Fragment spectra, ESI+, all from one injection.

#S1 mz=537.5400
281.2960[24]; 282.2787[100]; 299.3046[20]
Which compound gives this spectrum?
Not annotated. RT = 385 s

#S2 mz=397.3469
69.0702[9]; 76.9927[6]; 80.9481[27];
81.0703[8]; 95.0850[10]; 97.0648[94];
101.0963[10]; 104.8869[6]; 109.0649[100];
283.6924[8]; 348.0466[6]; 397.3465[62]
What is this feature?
Likely formula C28H44O ([M+H]+, ion C28H45O+). RT = 395 s.
Ranked candidates for C28H44O [M+H]+: Ergosta-4,24(28)-dien-3-one, C=C(CCC(C)C1CCC2C3CCC4=CC(=O)CCC4(C)C3CCC12C)C(C)C (30%); CCC(C=CCC1CCC2C3CCC4=CC(=O)CCC4(C)C3CCC12C)C(C)C (4%); other (66%)
Peak formulas, by exact mass: m/z 69.0702 C5H9+; m/z 81.0703 C6H9+; m/z 95.0850 C7H11+; m/z 97.0648 C6H9O+; m/z 101.0963 C6H13O+; m/z 109.0649 C7H9O+; m/z 397.3465 precursor

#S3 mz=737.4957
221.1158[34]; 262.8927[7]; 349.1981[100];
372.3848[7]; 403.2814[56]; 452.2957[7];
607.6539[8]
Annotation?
No confident match or formula. RT = 379 s

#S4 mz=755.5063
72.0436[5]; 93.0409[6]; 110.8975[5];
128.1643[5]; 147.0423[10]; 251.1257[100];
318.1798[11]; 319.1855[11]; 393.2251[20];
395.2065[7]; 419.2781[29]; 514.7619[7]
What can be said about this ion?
No annotation. RT = 367 s

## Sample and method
Source given for the study: environmental samples
Instrument: Q Exactive
Preparation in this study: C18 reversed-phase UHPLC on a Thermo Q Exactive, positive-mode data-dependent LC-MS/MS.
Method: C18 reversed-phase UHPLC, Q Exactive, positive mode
Title: EMP 500 Metabolomics
